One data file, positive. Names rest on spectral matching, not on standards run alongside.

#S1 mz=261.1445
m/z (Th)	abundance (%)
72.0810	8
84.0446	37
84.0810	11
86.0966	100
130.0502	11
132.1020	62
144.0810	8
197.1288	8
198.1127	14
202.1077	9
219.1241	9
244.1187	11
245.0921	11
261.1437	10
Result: C11H20N2O5, [M+H]+: gamma-Glutamylleucine or an isomer (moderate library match). O=C(CCC(N)C(=O)O)NC(CC(C)C)C(=O)O. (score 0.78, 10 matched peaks). Elutes at 1.0 min.
Assigned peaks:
- 261.1437: precursor
- 244.1187: C11H18NO5+ (NH3 lost)
- 198.1127: C10H16NO3+ (CH5NO2 lost)
- 132.1020: C6H14NO2+
- 130.0502: C5H8NO3+
- 86.0966: C5H12N+
- 84.0446: C4H6NO+

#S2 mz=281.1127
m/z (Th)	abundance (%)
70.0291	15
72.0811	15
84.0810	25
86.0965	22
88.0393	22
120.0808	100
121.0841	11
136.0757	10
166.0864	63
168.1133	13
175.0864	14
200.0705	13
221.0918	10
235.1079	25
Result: Formula C13H16N2O5, ion [M+H]+. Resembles Asp-Phe (c1ccc(CC(NC(=O)C(N)CC(=O)O)C(=O)O)cc1) but not peak for peak; possibly an isomer. Elutes at 1.0 min.
Assigned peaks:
- 235.1079: C12H15N2O3+ (CH2O2 lost)
- 221.0918: C11H13N2O3+ (C2H4O2 lost)
- 200.0705: C12H10NO2+ (CH7NO3 lost)
- 175.0864: C10H11N2O+
- 166.0864: C9H12NO2+
- 120.0808: C8H10N+
- 88.0393: C3H6NO2+
- 70.0291: C3H4NO+

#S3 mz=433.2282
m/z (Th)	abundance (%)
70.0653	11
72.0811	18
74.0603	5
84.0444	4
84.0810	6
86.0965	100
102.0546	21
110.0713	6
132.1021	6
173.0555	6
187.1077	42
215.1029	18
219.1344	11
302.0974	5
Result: C18H33N4O8+; most likely C18H32N4O8 as [M+H]+. No structure assigned. Confidence 0.97. Elutes at 1.0 min.
Assigned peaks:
- 302.0974: C11H16N3O7+
- 219.1344: C9H19N2O4+
- 215.1029: C9H15N2O4+
- 187.1077: C8H15N2O3+
- 173.0555: C6H9N2O4+
- 132.1021: C6H14NO2+
- 110.0713: C5H8N3+
- 102.0546: C4H8NO2+
- 86.0965: C5H12N+
- 84.0810: C5H10N+
- 84.0444: C4H6NO+
- 74.0603: C3H8NO+
- 72.0811: C4H10N+
- 70.0653: C4H8N+
Ranked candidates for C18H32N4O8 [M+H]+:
- 0.06 CCC(C)C(NC(=O)C(NC(=O)C(N)CC(=O)O)C(C)C)C(=O)NC(CO)C(=O)O (in silico)
- 0.04 CC(C)CC(NC(=O)C(NC(=O)C(N)CC(=O)O)C(C)C)C(=O)NC(CO)C(=O)O (in silico)
- 0.90 none of these

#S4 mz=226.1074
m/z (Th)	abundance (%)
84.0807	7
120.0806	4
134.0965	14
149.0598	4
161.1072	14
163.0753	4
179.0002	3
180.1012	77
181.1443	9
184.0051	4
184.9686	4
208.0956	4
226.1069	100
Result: C11H16NO4+; most likely C11H15NO4 as [M+H]+. No structure assigned. Confidence 0.93. Elutes at 1.1 min.
Assigned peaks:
- 226.1069: precursor
- 180.1012: C10H14NO2+ (CH2O2 lost)
- 163.0753: C10H11O2+ (CH5NO2 lost)
- 149.0598: C9H9O2+ (C2H7NO2 lost)
- 134.0965: C9H12N+ (C2H4O4 lost)
- 120.0806: C8H10N+
- 84.0807: C5H10N+

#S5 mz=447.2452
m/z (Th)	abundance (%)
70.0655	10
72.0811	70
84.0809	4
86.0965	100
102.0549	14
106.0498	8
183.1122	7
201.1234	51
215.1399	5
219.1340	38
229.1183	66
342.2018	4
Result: C19H35N4O8+; most likely C19H34N4O8 as [M+H]+. No structure assigned. Likely class: Polypeptides. Confidence 1.00. Elutes at 1.1 min.
Assigned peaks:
- 342.2018: C16H28N3O5+
- 229.1183: C10H17N2O4+
- 219.1340: C9H19N2O4+
- 215.1399: C10H19N2O3+
- 201.1234: C9H17N2O3+
- 183.1122: C9H15N2O2+
- 106.0498: C3H8NO3+
- 102.0549: C4H8NO2+
- 86.0965: C5H12N+
- 84.0809: C5H10N+
- 72.0811: C4H10N+
- 70.0655: C4H8N+
Ranked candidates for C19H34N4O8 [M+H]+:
- 0.16 CCC(C)C(NC(=O)C(CCC(=O)O)NC(=O)C(N)C(C)C)C(=O)NC(CO)C(=O)O (in silico)
- 0.84 none of these

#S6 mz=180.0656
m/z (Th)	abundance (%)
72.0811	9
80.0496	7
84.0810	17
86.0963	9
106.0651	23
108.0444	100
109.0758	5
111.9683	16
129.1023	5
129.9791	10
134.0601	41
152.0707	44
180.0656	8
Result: Composition C9H10NO3+; not identified further. Confidence 0.99. Elutes at 1.1 min.
Assigned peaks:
- 180.0656: precursor
- 152.0707: C8H10NO2+ (CO lost)
- 134.0601: C8H8NO+ (CH2O2 lost)
- 108.0444: C6H6NO+ (C3H4O2 lost)
- 106.0651: C7H8N+ (C2H2O3 lost)
- 80.0496: C5H6N+
Ranked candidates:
- 0.08 2-[2-formyl-5-(hydroxymethyl)pyrrol-1-yl]propanoic acid, CC(C(=O)O)n1c(C=O)ccc1CO as [M+H-H2O]+ (in silico)
- 0.04 CC1C(=O)OCc2ccc(C=O)n21 as [M+H]+
- 0.88 none of these

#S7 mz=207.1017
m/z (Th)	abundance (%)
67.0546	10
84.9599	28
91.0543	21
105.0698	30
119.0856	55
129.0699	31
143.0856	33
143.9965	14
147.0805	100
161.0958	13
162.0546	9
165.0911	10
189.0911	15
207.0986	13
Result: Composition C12H15O3+; not identified further. Confidence 1.00. Elutes at 1.2 min.
Assigned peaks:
- 189.0911: C12H13O2+ (H2O lost)
- 165.0911: C10H13O2+ (C2H2O lost)
- 161.0958: C11H13O+ (CH2O2 lost)
- 147.0805: C10H11O+ (C2H4O2 lost)
- 143.0856: C11H11+ (CH2O2 + H2O lost)
- 129.0699: C10H9+ (C2H6O3 lost)
- 119.0856: C9H11+ (C3H4O3 lost)
- 105.0698: C8H9+
- 91.0543: C7H7+
- 67.0546: C5H7+

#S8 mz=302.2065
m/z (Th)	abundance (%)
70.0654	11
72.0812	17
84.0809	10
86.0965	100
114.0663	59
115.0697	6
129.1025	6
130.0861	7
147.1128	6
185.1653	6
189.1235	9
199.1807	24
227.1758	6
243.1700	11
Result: C14H28N3O4+; most likely C14H27N3O4 as [M+H]+. No structure assigned. Confidence 0.91. Elutes at 1.2 min.
Assigned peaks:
- 243.1700: C12H23N2O3+ (C2H5NO lost)
- 227.1758: C12H23N2O2+ (C2H5NO2 lost)
- 199.1807: C11H23N2O+
- 189.1235: C8H17N2O3+
- 185.1653: C10H21N2O+
- 147.1128: C6H15N2O2+
- 130.0861: C6H12NO2+
- 129.1025: C6H13N2O+
- 114.0663: C4H8N3O+
- 86.0965: C5H12N+
- 84.0809: C5H10N+
- 72.0812: C4H10N+
- 70.0654: C4H8N+

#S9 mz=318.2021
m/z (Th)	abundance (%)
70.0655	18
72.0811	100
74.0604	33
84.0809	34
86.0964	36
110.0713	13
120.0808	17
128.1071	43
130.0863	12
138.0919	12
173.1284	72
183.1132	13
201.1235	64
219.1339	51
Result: C14H28N3O5+; most likely C14H27N3O5 as [M+H]+. No structure assigned. Confidence 0.99. Elutes at 1.2 min.
Assigned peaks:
- 219.1339: C9H19N2O4+ (C5H9NO lost)
- 201.1235: C9H17N2O3+
- 183.1132: C9H15N2O2+
- 173.1284: C8H17N2O2+
- 138.0919: C8H12NO+
- 130.0863: C6H12NO2+
- 128.1071: C7H14NO+
- 120.0808: C8H10N+
- 110.0713: C5H8N3+
- 86.0964: C5H12N+
- 84.0809: C5H10N+
- 74.0604: C3H8NO+
- 72.0811: C4H10N+
- 70.0655: C4H8N+
Ranked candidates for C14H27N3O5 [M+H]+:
- 0.49 Val-Thr-Val, CC(C)C(N)C(=O)NC(C(=O)NC(C(=O)O)C(C)C)C(C)O
- 0.51 none of these

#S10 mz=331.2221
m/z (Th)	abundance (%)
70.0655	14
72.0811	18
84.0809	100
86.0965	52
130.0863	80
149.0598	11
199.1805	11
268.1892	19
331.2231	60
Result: C16H31N2O5+; most likely C16H30N2O5 as [M+H]+. No structure assigned. Confidence 0.94. Elutes at 1.2 min.
Assigned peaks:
- 331.2231: precursor
- 199.1805: C11H23N2O+
- 149.0598: C9H9O2+
- 130.0863: C6H12NO2+
- 86.0965: C5H12N+
- 84.0809: C5H10N+
- 72.0811: C4H10N+
- 70.0655: C4H8N+
Ranked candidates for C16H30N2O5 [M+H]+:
- 0.12 NC(CCCCNC(=O)CCCCCCCCC(=O)O)C(=O)O (in silico)
- 0.07 NCCCCC(NC(=O)CCCCCCCCC(=O)O)C(=O)O (in silico)
- 0.81 none of these

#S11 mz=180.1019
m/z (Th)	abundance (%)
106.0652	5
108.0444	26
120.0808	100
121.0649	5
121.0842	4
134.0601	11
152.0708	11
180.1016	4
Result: C10H14NO2+; most likely C10H13NO2 as [M+H]+. No structure assigned. Confidence 0.96. Elutes at 1.2 min.
Assigned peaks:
- 180.1016: precursor
- 152.0708: C8H10NO2+ (C2H4 lost)
- 134.0601: C8H8NO+ (C2H6O lost)
- 121.0649: C8H9O+ (C2H5NO lost)
- 120.0808: C8H10N+ (C2H4O2 lost)
- 108.0444: C6H6NO+ (C4H8O lost)
- 106.0652: C7H8N+ (C3H6O2 lost)
Ranked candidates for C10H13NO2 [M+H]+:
- 0.06 N-[4-(2-hydroxyethyl)phenyl]acetamide, CC(=O)Nc1ccc(CCO)cc1
- 0.04 Methyl l-phenylalaninate, COC(=O)C(N)Cc1ccccc1
- 0.90 none of these

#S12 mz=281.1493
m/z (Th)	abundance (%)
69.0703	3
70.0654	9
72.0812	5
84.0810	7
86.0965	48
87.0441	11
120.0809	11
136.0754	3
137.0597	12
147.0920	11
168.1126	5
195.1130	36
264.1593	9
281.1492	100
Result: Tentative composition C14H21N2O4+. Confidence 0.78. Elutes at 1.2 min.
Assigned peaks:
- 281.1492: precursor
- 195.1130: C10H15N2O2+ (C4H6O2 lost)
- 147.0920: C9H11N2+
- 137.0597: C8H9O2+
- 136.0754: C8H10NO+
- 120.0809: C8H10N+
- 87.0441: C4H7O2+
- 86.0965: C5H12N+
- 84.0810: C5H10N+
- 72.0812: C4H10N+
- 70.0654: C4H8N+
- 69.0703: C5H9+
